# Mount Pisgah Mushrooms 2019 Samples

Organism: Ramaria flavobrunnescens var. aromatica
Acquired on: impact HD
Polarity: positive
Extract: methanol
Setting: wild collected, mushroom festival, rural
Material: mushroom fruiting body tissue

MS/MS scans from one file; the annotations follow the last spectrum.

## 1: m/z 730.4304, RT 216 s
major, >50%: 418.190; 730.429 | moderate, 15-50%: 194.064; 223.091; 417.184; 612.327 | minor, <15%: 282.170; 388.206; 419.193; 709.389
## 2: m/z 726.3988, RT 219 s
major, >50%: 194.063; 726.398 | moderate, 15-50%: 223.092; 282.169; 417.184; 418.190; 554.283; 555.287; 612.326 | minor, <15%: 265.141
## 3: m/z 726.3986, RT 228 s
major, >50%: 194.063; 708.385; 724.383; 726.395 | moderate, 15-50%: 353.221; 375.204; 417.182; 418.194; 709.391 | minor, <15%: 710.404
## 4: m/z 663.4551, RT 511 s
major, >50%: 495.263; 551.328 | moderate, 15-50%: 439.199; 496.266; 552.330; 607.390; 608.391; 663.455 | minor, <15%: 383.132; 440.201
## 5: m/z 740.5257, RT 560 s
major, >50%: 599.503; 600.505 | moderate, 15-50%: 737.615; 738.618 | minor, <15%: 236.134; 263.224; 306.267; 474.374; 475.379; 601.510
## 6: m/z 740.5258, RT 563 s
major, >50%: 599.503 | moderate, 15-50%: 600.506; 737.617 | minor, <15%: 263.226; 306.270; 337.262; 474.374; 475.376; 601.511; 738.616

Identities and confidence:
1 (730.4304): Level 4: C38H54F3N7O4 | [M+H]+.
2 (726.3988): Formula C37H52FN7O7 ([M+H]+), rings plus double bonds: 15. No structure assigned.
Peak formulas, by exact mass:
- 726.398: C37H53FN7O7+ (precursor)
- 612.326: C31H44N6O7+•
3 (726.3986): Level 4: C38H50F3N7O4 | [M+H]+.
Peak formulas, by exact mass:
- 726.395: C38H51F3N7O4+ (precursor)
- 709.391: C38H50F3N7O3+•
- 708.385: C38H49F3N7O3+ loss of H2O
4 (663.4551): [M+H]+ of Tris(2,4-di-tert-butylphenyl)phosphate (C42H63O4P); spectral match. CC(C)(C)c1ccc(OP(=O)(Oc2ccc(C(C)(C)C)cc2C(C)(C)C)Oc2ccc(C(C)(C)C)cc2C(C)(C)C)c(C(C)(C)C)c1.
Peak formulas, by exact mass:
- 663.455: C42H64O4P+ (precursor)
- 607.390: C38H56O4P+ loss of C4H8
- 551.328: C34H48O4P+
5 (740.5257): Level 3: PE 36:4 | C41H74NO8P | [M+H]+.
Peak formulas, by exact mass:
- 599.503: C39H67O4+
- 475.379: C30H51O4+
6 (740.5258): Level 3: PE 36:4 | C41H74NO8P | [M+H]+. Sum composition; the individual chains are not resolved.
Peak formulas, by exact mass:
- 599.503: C39H67O4+
- 475.376: C30H51O4+
- 263.226: C17H29NO+•
